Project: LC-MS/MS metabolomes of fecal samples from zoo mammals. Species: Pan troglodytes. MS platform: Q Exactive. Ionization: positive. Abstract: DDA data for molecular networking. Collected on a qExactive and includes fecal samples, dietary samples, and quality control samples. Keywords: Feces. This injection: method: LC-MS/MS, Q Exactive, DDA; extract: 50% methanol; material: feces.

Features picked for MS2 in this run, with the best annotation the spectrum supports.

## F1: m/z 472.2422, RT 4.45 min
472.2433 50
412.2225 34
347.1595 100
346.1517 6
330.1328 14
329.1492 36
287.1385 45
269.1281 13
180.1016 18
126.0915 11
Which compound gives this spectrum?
Likely formula C25H33N3O6 ([M+H]+, ion C25H34N3O6+). Likely class: Tetrapyrroles and derivatives. (p = 0.90).
Peak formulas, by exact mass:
m/z 126.0915 C7H12NO+
m/z 180.1016 C10H14NO2+
m/z 269.1281 C16H17N2O2+
m/z 287.1385 C16H19N2O3+
m/z 329.1492 C18H21N2O4+
m/z 330.1328 C18H20NO5+
m/z 347.1595 C18H23N2O5+
m/z 412.2225 C23H30N3O4+
m/z 472.2433 C25H34N3O6+ (precursor)

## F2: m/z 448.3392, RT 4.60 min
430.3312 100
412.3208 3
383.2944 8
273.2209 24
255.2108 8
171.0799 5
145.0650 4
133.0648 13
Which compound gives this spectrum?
The ion is C27H46NO4+. Likely class: Steroids and steroid derivatives. (p = 1.00).
Peak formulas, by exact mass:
m/z 133.0648 C9H9O+
m/z 145.0650 C10H9O+
m/z 171.0799 C12H11O+
m/z 255.2108 C19H27+
m/z 273.2209 C19H29O+
m/z 383.2944 C26H39O2+
m/z 430.3312 C27H44NO3+

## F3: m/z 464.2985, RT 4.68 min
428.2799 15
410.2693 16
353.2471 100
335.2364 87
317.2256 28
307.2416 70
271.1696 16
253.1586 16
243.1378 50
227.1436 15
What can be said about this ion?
Level 3: related to the [M+H]+ ion of 3-alpha-7-beta-12-keto, CC(CCC(=O)O)C1CCC2C3C(O)CC4CC(O)CCC4(C)C3CC(=O)C12C, with +C2H3NO (+57.0215 Da). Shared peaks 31, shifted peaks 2. Ion C26H42NO6+, neutral C26H41NO6. The link is tentative.
Peak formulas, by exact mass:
m/z 227.1436 C16H19O+
m/z 243.1378 C16H19O2+
m/z 253.1586 C18H21O+
m/z 271.1696 C18H23O2+
m/z 307.2416 C23H31+
m/z 317.2256 C24H29+
m/z 335.2364 C24H31O+
m/z 353.2471 C24H33O2+
m/z 410.2693 C26H36NO3+
m/z 428.2799 C26H38NO4+

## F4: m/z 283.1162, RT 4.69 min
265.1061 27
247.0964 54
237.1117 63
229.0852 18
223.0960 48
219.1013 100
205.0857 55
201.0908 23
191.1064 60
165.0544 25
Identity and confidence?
Likely formula C14H18O6 ([M+H]+, ion C14H19O6+). (p = 0.95).
Peak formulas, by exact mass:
m/z 165.0544 C9H9O3+
m/z 191.1064 C12H15O2+
m/z 201.0908 C13H13O2+
m/z 205.0857 C12H13O3+
m/z 219.1013 C13H15O3+
m/z 223.0960 C12H15O4+
m/z 229.0852 C14H13O3+
m/z 237.1117 C13H17O4+
m/z 247.0964 C14H15O4+
m/z 265.1061 C14H17O5+

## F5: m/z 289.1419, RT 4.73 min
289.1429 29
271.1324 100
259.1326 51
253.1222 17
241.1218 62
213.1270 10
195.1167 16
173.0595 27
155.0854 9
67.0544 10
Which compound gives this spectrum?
The ion is C17H21O4+. (p = 0.99).
Peak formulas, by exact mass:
m/z 67.0544 C5H7+
m/z 155.0854 C12H11+
m/z 173.0595 C11H9O2+
m/z 195.1167 C15H15+
m/z 213.1270 C15H17O+
m/z 241.1218 C16H17O2+
m/z 253.1222 C17H17O2+
m/z 259.1326 C16H19O3+
m/z 271.1324 C17H19O3+
m/z 289.1429 C17H21O4+ (precursor)

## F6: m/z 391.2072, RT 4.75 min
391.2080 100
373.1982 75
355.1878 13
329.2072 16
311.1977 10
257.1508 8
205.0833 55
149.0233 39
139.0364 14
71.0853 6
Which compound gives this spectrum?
Likely formula C20H32O6 ([M+Na]+, ion C20H32NaO6+). (p = 0.93).
Peak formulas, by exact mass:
m/z 71.0853 C5H11+
m/z 139.0364 C5H8NaO3+
m/z 149.0233 C8H5O3+
m/z 205.0833 C10H14NaO3+
m/z 257.1508 C15H22NaO2+
m/z 311.1977 C19H28NaO2+
m/z 329.2072 C19H30NaO3+
m/z 373.1982 C20H30NaO5+
m/z 391.2080 C20H32NaO6+ (precursor)

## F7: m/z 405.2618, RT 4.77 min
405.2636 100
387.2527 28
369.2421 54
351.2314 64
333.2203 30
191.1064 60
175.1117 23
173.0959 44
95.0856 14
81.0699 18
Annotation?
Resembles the [M+H]+ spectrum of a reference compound (CC(CCC(=O)O)C1CCC2C3C(=O)C(O)C4CC(O)CCC4(C)C3CCC12C, m/z 407.2792); the precursor differs by -H2. (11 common, 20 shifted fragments) Likely C24H36O5, observed as [M+H]+. The link is tentative.
Peak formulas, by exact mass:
m/z 81.0699 C6H9+
m/z 95.0856 C7H11+
m/z 173.0959 C12H13O+
m/z 175.1117 C12H15O+
m/z 191.1064 C12H15O2+
m/z 333.2203 C24H29O+
m/z 351.2314 C24H31O2+
m/z 369.2421 C24H33O3+
m/z 387.2527 C24H35O4+
m/z 405.2636 C24H37O5+ (precursor)

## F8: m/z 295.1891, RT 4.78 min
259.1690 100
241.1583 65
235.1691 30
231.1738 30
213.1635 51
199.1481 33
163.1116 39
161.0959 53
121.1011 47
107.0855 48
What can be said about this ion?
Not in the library, but it fragments like Verrucarol (CC1=CC2OC3CC(O)C(C)(C2(CO)CC1)C31CO1) offset by +28.0313 = +C2H4. 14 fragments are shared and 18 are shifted. Ion C17H27O4+, neutral C17H26O4. Treat the relationship as a lead only.
Peak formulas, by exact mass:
m/z 107.0855 C8H11+
m/z 121.1011 C9H13+
m/z 161.0959 C11H13O+
m/z 163.1116 C11H15O+
m/z 199.1481 C15H19+
m/z 213.1635 C16H21+
m/z 231.1738 C16H23O+
m/z 241.1583 C17H21O+
m/z 259.1690 C17H23O2+

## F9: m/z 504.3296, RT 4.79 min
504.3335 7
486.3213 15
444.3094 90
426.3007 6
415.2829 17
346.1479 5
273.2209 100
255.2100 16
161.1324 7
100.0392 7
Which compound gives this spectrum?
The ion is C29H46NO6+. Likely class: Steroids and steroid derivatives. (p = 1.00).
Peak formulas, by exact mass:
m/z 100.0392 C4H6NO2+
m/z 161.1324 C12H17+
m/z 255.2100 C19H27+
m/z 273.2209 C19H29O+
m/z 415.2829 C26H39O4+
m/z 426.3007 C27H40NO3+
m/z 444.3094 C27H42NO4+
m/z 486.3213 C29H44NO5+
m/z 504.3335 C29H46NO6+ (precursor)

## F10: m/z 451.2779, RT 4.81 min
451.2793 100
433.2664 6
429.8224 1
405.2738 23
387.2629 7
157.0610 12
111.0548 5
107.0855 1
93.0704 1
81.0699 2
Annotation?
Tentative composition C24H39N2O6+. (p = 0.78).
Peak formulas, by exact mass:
m/z 81.0699 C6H9+
m/z 93.0704 C7H9+
m/z 107.0855 C8H11+
m/z 111.0548 C5H7N2O+
m/z 157.0610 C6H9N2O3+
m/z 387.2629 C23H35N2O3+
m/z 405.2738 C23H37N2O4+
m/z 451.2793 C24H39N2O6+ (precursor)

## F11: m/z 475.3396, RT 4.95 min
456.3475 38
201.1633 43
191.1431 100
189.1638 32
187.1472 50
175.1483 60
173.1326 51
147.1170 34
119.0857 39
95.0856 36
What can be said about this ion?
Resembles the [M+H]+ spectrum of ilexgeninA (CC1CCC2(C(=O)O)CCC3(C)C(=CCC4C5(C)CCC(O)C(C)(C(=O)O)C5CCC43C)C2C1(C)O, m/z 503.3367); the precursor differs by -CO. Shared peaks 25, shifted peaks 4. Formula C29H46O5, [M+H]+. The link is tentative.
Peak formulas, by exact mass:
m/z 95.0856 C7H11+
m/z 119.0857 C9H11+
m/z 147.1170 C11H15+
m/z 173.1326 C13H17+
m/z 175.1483 C13H19+
m/z 187.1472 C14H19+
m/z 189.1638 C14H21+
m/z 191.1431 C13H19O+
m/z 201.1633 C15H21+

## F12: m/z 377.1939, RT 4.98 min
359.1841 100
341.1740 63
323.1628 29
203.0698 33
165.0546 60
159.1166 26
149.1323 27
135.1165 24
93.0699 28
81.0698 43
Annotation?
The ion is C21H29O6+. (p = 0.98).
Peak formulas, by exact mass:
m/z 81.0698 C6H9+
m/z 93.0699 C7H9+
m/z 135.1165 C10H15+
m/z 149.1323 C11H17+
m/z 159.1166 C12H15+
m/z 165.0546 C9H9O3+
m/z 203.0698 C12H11O3+
m/z 323.1628 C21H23O3+
m/z 341.1740 C21H25O4+
m/z 359.1841 C21H27O5+

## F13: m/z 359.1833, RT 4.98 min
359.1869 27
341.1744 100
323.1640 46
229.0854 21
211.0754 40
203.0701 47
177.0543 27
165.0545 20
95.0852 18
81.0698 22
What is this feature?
The ion is C21H27O5+. (p = 0.98) May be an in-source fragment of F12.
Peak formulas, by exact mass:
m/z 81.0698 C6H9+
m/z 95.0852 C7H11+
m/z 165.0545 C9H9O3+
m/z 177.0543 C10H9O3+
m/z 203.0701 C12H11O3+
m/z 211.0754 C14H11O2+
m/z 229.0854 C14H13O3+
m/z 323.1640 C21H23O3+
m/z 341.1744 C21H25O4+
m/z 359.1869 C21H27O5+ (precursor)

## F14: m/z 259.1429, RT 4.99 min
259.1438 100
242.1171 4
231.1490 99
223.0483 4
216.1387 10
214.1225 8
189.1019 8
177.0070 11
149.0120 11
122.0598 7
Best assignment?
Tentative composition C15H19N2O2+. (p = 0.73).
Peak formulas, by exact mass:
m/z 122.0598 C7H8NO+
m/z 189.1019 C11H13N2O+
m/z 214.1225 C14H16NO+
m/z 216.1387 C14H18NO+
m/z 231.1490 C14H19N2O+
m/z 242.1171 C15H16NO2+
m/z 259.1438 C15H19N2O2+ (precursor)

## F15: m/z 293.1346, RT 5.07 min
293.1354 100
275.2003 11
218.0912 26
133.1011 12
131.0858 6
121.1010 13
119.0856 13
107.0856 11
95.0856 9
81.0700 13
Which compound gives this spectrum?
Likely formula C14H22O5 ([M+Na]+, ion C14H22NaO5+). (p = 0.91).
Peak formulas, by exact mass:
m/z 81.0700 C6H9+
m/z 95.0856 C7H11+
m/z 107.0856 C8H11+
m/z 119.0856 C9H11+
m/z 121.1010 C9H13+
m/z 131.0858 C10H11+
m/z 133.1011 C10H13+
m/z 218.0912 C11H15NaO3+•
m/z 293.1354 C14H22NaO5+ (precursor)

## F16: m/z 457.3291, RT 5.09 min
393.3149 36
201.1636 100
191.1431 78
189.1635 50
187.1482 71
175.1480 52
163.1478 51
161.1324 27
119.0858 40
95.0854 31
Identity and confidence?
Level 3: related to the [M+H-H2O]+ ion of Asiatic Acid, CC1CCC2(C(=O)O)CCC3(C)C(=CCC4C5(C)CC(O)C(O)C(C)(CO)C5CCC43C)C2C1C, with -CH2 (-14.0157 Da). 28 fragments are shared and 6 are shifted. Ion formula C29H45O4+. The formula is firmer than the structure.
Peak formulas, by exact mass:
m/z 95.0854 C7H11+
m/z 119.0858 C9H11+
m/z 161.1324 C12H17+
m/z 163.1478 C12H19+
m/z 175.1480 C13H19+
m/z 187.1482 C14H19+
m/z 189.1635 C14H21+
m/z 191.1431 C13H19O+
m/z 201.1636 C15H21+
m/z 393.3149 C28H41O+

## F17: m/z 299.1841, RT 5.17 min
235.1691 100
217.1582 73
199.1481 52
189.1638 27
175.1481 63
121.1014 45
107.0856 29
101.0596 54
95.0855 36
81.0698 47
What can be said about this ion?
The ion is C16H27O5+. (p = 0.98).
Peak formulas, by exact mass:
m/z 81.0698 C6H9+
m/z 95.0855 C7H11+
m/z 101.0596 C5H9O2+
m/z 107.0856 C8H11+
m/z 121.1014 C9H13+
m/z 175.1481 C13H19+
m/z 189.1638 C14H21+
m/z 199.1481 C15H19+
m/z 217.1582 C15H21O+
m/z 235.1691 C15H23O2+

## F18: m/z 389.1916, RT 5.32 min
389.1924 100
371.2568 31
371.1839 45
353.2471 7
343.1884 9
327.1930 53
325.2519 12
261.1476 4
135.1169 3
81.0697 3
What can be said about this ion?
Likely formula C20H30O6 ([M+Na]+, ion C20H30NaO6+). (p = 0.96).
Peak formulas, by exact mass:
m/z 81.0697 C6H9+
m/z 135.1169 C10H15+
m/z 261.1476 C16H21O3+
m/z 327.1930 C19H28NaO3+
m/z 343.1884 C19H28NaO4+
m/z 371.1839 C20H28NaO5+
m/z 389.1924 C20H30NaO6+ (precursor)

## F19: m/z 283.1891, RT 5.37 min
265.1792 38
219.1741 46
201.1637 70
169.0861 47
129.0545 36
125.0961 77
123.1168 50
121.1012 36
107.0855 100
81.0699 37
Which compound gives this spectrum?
Likely formula C16H26O4 ([M+H]+, ion C16H27O4+). (p = 0.92).
Peak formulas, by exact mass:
m/z 81.0699 C6H9+
m/z 107.0855 C8H11+
m/z 121.1012 C9H13+
m/z 123.1168 C9H15+
m/z 125.0961 C8H13O+
m/z 129.0545 C6H9O3+
m/z 169.0861 C9H13O3+
m/z 201.1637 C15H21+
m/z 219.1741 C15H23O+
m/z 265.1792 C16H25O3+

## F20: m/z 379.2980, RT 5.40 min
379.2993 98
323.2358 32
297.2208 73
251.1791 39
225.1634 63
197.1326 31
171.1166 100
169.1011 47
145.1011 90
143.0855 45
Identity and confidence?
The ion is C27H39O+. Likely class: Steroids and steroid derivatives. (p = 1.00).
Peak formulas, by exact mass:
m/z 143.0855 C11H11+
m/z 145.1011 C11H13+
m/z 169.1011 C13H13+
m/z 171.1166 C13H15+
m/z 197.1326 C15H17+
m/z 225.1634 C17H21+
m/z 251.1791 C19H23+
m/z 297.2208 C21H29O+
m/z 323.2358 C23H31O+
m/z 379.2993 C27H39O+ (precursor)

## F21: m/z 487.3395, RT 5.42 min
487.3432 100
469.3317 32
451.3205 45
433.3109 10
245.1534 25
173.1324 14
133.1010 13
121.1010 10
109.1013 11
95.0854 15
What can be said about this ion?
The ion is C30H47O5+. (p = 1.00).
Peak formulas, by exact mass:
m/z 95.0854 C7H11+
m/z 109.1013 C8H13+
m/z 121.1010 C9H13+
m/z 133.1010 C10H13+
m/z 173.1324 C13H17+
m/z 245.1534 C16H21O2+
m/z 433.3109 C30H41O2+
m/z 451.3205 C30H43O3+
m/z 469.3317 C30H45O4+
m/z 487.3432 C30H47O5+ (precursor)

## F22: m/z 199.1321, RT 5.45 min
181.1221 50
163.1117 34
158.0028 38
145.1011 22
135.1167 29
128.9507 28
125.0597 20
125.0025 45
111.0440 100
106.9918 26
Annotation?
Likely formula C11H18O3 ([M+H]+, ion C11H19O3+). (p = 0.92).
Peak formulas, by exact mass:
m/z 111.0440 C6H7O2+
m/z 125.0597 C7H9O2+
m/z 135.1167 C10H15+
m/z 145.1011 C11H13+
m/z 163.1117 C11H15O+
m/z 181.1221 C11H17O2+

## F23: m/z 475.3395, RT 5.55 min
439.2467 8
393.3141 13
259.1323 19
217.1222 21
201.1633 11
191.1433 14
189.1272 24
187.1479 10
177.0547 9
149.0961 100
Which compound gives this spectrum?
Tentative composition C29H47O5+. (p = 0.55).
Peak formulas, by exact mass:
m/z 149.0961 C10H13O+
m/z 177.0547 C10H9O3+
m/z 187.1479 C14H19+
m/z 189.1272 C13H17O+
m/z 191.1433 C13H19O+
m/z 201.1633 C15H21+
m/z 217.1222 C14H17O2+
m/z 259.1323 C16H19O3+
m/z 393.3141 C28H41O+

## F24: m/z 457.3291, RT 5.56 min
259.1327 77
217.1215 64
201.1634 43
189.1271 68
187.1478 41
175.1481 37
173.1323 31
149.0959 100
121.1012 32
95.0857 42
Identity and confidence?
The ion is C29H45O4+. (p = 0.96).
Peak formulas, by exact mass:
m/z 95.0857 C7H11+
m/z 121.1012 C9H13+
m/z 149.0959 C10H13O+
m/z 173.1323 C13H17+
m/z 175.1481 C13H19+
m/z 187.1478 C14H19+
m/z 189.1271 C13H17O+
m/z 201.1634 C15H21+
m/z 217.1215 C14H17O2+
m/z 259.1327 C16H19O3+

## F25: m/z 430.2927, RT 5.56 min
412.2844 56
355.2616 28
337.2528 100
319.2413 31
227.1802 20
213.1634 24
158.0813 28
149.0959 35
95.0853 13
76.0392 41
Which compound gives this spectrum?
The ion is C26H40NO4+. Likely class: Steroids and steroid derivatives. (p = 1.00).
Peak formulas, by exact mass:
m/z 76.0392 C2H6NO2+
m/z 95.0853 C7H11+
m/z 149.0959 C10H13O+
m/z 158.0813 C7H12NO3+
m/z 213.1634 C16H21+
m/z 227.1802 C17H23+
m/z 319.2413 C24H31+
m/z 337.2528 C24H33O+
m/z 355.2616 C24H35O2+
m/z 412.2844 C26H38NO3+

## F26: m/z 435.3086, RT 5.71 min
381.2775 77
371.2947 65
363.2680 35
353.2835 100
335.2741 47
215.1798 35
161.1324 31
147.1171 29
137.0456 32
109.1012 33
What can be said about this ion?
The ion is C26H43O5+. (p = 0.98).
Peak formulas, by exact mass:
m/z 109.1012 C8H13+
m/z 147.1171 C11H15+
m/z 161.1324 C12H17+
m/z 215.1798 C16H23+
m/z 335.2741 C25H35+
m/z 353.2835 C25H37O+
m/z 363.2680 C26H35O+
m/z 371.2947 C25H39O2+
m/z 381.2775 C26H37O2+

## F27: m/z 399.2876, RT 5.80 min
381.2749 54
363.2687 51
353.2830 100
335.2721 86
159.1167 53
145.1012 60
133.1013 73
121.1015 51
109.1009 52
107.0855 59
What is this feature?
The ion is C26H39O3+. (p = 0.99).
Chance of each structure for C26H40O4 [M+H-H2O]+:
CCC1C(=O)C2C3CCC(C(C)C=CC(=O)O)C3(C)CCC2C2(C)CCC(O)CC12, p=13%
other, p=87%
Peak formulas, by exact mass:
m/z 107.0855 C8H11+
m/z 109.1009 C8H13+
m/z 121.1015 C9H13+
m/z 133.1013 C10H13+
m/z 145.1012 C11H13+
m/z 159.1167 C12H15+
m/z 335.2721 C25H35+
m/z 353.2830 C25H37O+
m/z 363.2687 C26H35O+

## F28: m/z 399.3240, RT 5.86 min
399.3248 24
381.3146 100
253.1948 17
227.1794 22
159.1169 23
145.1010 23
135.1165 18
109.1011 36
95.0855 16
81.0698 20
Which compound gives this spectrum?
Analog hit: Lithocholic acid | CC(CCC(=O)O)C1CCC2C3CCC4CC(O)CCC4(C)C3CCC12C | [M+H-2H2O]+ | delta +58.0419 | +C3H6O. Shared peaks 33, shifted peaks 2. Ion formula C27H43O2+. Treat the relationship as a lead only.
Peak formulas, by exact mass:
m/z 81.0698 C6H9+
m/z 95.0855 C7H11+
m/z 109.1011 C8H13+
m/z 135.1165 C10H15+
m/z 145.1010 C11H13+
m/z 159.1169 C12H15+
m/z 227.1794 C17H23+
m/z 253.1948 C19H25+
m/z 381.3146 C27H41O+
m/z 399.3248 C27H43O2+ (precursor)

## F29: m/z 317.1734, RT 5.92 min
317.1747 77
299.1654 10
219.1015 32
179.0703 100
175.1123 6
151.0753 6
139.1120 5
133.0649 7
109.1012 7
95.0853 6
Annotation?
The ion is C19H25O4+. (p = 0.99).
Peak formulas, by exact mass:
m/z 95.0853 C7H11+
m/z 109.1012 C8H13+
m/z 133.0649 C9H9O+
m/z 139.1120 C9H15O+
m/z 151.0753 C9H11O2+
m/z 175.1123 C12H15O+
m/z 179.0703 C10H11O3+
m/z 219.1015 C13H15O3+
m/z 317.1747 C19H25O4+ (precursor)

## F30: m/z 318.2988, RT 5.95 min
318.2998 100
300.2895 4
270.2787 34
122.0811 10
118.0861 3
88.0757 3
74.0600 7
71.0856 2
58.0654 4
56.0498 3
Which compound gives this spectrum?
The ion is C18H40NO3+. Likely class: Organonitrogen compounds. (p = 0.98).
Peak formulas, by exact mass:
m/z 56.0498 C3H6N+
m/z 58.0654 C3H8N+
m/z 71.0856 C5H11+
m/z 74.0600 C3H8NO+
m/z 88.0757 C4H10NO+
m/z 118.0861 C5H12NO2+
m/z 122.0811 C4H12NO3+
m/z 270.2787 C17H36NO+
m/z 300.2895 C18H38NO2+
m/z 318.2998 C18H40NO3+ (precursor)
